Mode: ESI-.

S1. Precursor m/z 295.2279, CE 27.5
57.0344 30
59.0137 13 C2H3O2-
69.0954 12
69.0995 30
105.9102 7
125.0974 7 C8H13O- (loss of C10H18O2)
137.0972 12
139.0758 8
139.1125 14
155.1443 61
171.1026 108 C9H15O3- (loss of C9H16)
183.1017 7
195.1394 31
251.2383 19 C17H31O- (loss of CO2)
277.2173 192 C18H29O2- (loss of H2O)
278.2203 9
295.2277 999 C18H31O3- (precursor)
ID: C18H32O3, [M-H]-: FA 18:2;O or an isomer (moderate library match). The places of the oxygens and of any double bond are not determined.

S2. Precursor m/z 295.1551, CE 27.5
59.0138 224 C2H3O2-
217.1232 28
233.1547 999 C15H21O2- (loss of CH2O3)
234.1582 61
295.1552 462 C16H23O5- (precursor)
ID: Likely formula C16H24O5 ([M-H]-, ion C16H23O5-). Estimated probability 0.91.
Possible structures for C16H24O5 [M-H]- (probability): C=C1C(O)CC2C(C)(C(=O)O)CCCC2(C)C1CC(=O)O, p=0.13 | other, p=0.87

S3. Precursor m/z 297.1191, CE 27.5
59.0138 999 C2H3O2-
71.0138 147 C3H3O2-
73.0295 45 C3H5O2-
85.0295 106 C4H5O2-
89.0244 122 C3H5O3-
101.0244 139 C4H5O3- (loss of C7H16O6)
111.0086 41
113.0246 65 C5H5O3- (loss of C6H16O6)
119.0353 53
129.0194 74
135.0667 21
161.0455 87 C6H9O5- (loss of C5H12O4)
179.0563 26
237.0980 214 C9H17O7- (loss of C2H4O2)
297.1198 86 C11H21O9- (precursor)
ID: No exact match. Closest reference: 2-Hydroxypropyl beta-D-glucopyranoside, CC(O)COC1OC(CO)C(O)C(O)C1O ([M+HCOO]- 283.1035), shifted by +14.0157 (+CH2). Ion C11H21O9-, neutral C10H20O7. Most simply one more CH2 (methylated form or homolog), position undetermined. Treat the relationship as a lead only.

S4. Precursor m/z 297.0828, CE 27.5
59.0138 266 C2H3O2-
71.0139 137 C3H3O2-
72.9930 64 C2HO3-
73.0295 427 C3H5O2-
74.0247 46
75.0087 51 C2H3O3-
78.9592 132
85.0295 78 C4H5O2-
87.0088 88 C3H3O3-
88.9882 47 C2HO4-
89.0245 111 C3H5O3-
99.0087 106 C4H3O3- (loss of C6H14O7)
101.0245 69 C4H5O3- (loss of C6H12O7)
111.0087 50 C5H3O3- (loss of C5H14O7)
117.0194 999 C4H5O4- (loss of C6H12O6)
118.0509 156
119.0501 54 C8H7O- (loss of C2H10O9)
129.0195 53 C5H5O4- (loss of C5H12O6)
ID: Ion formula C10H17O10-; adduct and structure open. Estimated probability 0.99.

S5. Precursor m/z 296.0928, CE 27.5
175.0274 81
176.0352 999 C9H6NO3- (loss of C8H8O)
177.0384 40
296.0929 591 C17H14NO4- (precursor)
ID: Likely formula C17H15NO4 ([M-H]-, ion C17H14NO4-). Estimated probability 0.74.
Possible structures for C17H15NO4 [M-H]- (probability): O=C1COc2c(cc(OCc3ccccc3)cc2C2CO2)N1, p=0.27 | 8-acetyl-6-phenylmethoxy-4H-1,4-benzoxazin-3-one, CC(=O)c1cc(OCc2ccccc2)cc2c1OCC(=O)N2, p=0.08 | COc1ccc2c(c1)C(O)(CC(=O)c1ccccc1)C(=O)N2, p=0.06 | Cc1cc(=O)oc2ccn(CCc3ccc(O)cc3)c(=O)c12, p=0.05 | 8-acetyl-5-phenylmethoxy-4H-1,4-benzoxazin-3-one, CC(=O)c1ccc(OCc2ccccc2)c2c1OCC(=O)N2, p=0.04 | other, p=0.50

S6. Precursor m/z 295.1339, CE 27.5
59.0137 32 C2H3O2-
126.9054 17
209.1544 137
211.0759 22
223.1708 40
239.0707 102
254.0935 16
261.0919 182 C18H13O2- (loss of CH6O)
262.0980 22
263.1077 639 C18H15O2- (loss of CH4O)
264.1103 34
277.2175 168
279.1028 120 C18H15O3- (loss of CH4)
280.1102 797 C18H16O3-•
281.1140 65
295.1338 999 C19H19O3- (precursor)
ID: Likely formula C19H20O3 ([M-H]-, ion C19H19O3-). Likely class: Benzene and substituted derivatives. Estimated probability 1.00.
Possible structures for C19H20O3 [M-H]- (probability): C=CCc1ccc(O)c(-c2cc(CC=C)cc(OC)c2O)c1, p=0.11 | other, p=0.89

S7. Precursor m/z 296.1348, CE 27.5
59.0138 498 C2H3O2-
71.0138 367 C3H3O2-
85.0294 108 C4H5O2-
87.0088 34
89.0245 482 C3H5O3-
101.0244 109 C4H5O3- (loss of C7H17NO5)
111.0089 46 C5H3O3- (loss of C6H19NO5)
113.0245 105 C5H5O3- (loss of C6H17NO5)
115.0035 69 C4H3O4- (loss of C7H19NO4)
116.0354 80 C4H6NO3- (loss of C7H16O5)
116.0718 999 C5H10NO2- (loss of C6H12O6)
119.0350 109 C4H7O4- (loss of C7H15NO4)
120.0538 36
129.0195 79 C5H5O4- (loss of C6H17NO4)
135.0452 50 C8H7O2- (loss of C3H15NO6)
161.0457 43 C6H9O5- (loss of C5H13NO3)
164.0437 81
179.0559 110 C6H11O6- (loss of C5H11NO2)
ID: Best ion formula, uncertain: C11H22NO8-. Estimated probability 0.66.

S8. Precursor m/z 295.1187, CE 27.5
57.0345 116 C3H5O-
59.0137 83 C2H3O2-
95.0503 106 C6H7O-
111.0453 198 C6H7O2- (loss of C9H12O4)
121.0661 69 C8H9O- (loss of C7H10O5)
137.0971 67 C9H13O- (loss of C6H6O5)
139.0766 246 C8H11O2- (loss of C7H8O4)
149.0971 114 C10H13O- (loss of C5H6O5)
163.0401 91
163.1134 64 C11H15O- (loss of C4H4O5)
165.0917 84 C10H13O2- (loss of C5H6O4)
171.1184 135
189.1285 999 C13H17O- (loss of C2H2O5)
207.1393 161 C13H19O2- (loss of C2O4)
233.1185 129 C14H17O3- (loss of CH2O3)
251.1292 562 C14H19O4- (loss of CO2)
251.1650 72
295.1188 222 C15H19O6- (precursor)
ID: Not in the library, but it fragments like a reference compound (C=C1C(=O)OC2C1CCC(C)C1(CCC(=O)O1)C2(C)O) offset by +15.9949 = +O. Likely C15H20O6, observed as [M-H]-. Treat the relationship as a lead only.

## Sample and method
Species named by the depositors: Sagittaria trifolia
Mass spectrometer: Q Exactive
Project: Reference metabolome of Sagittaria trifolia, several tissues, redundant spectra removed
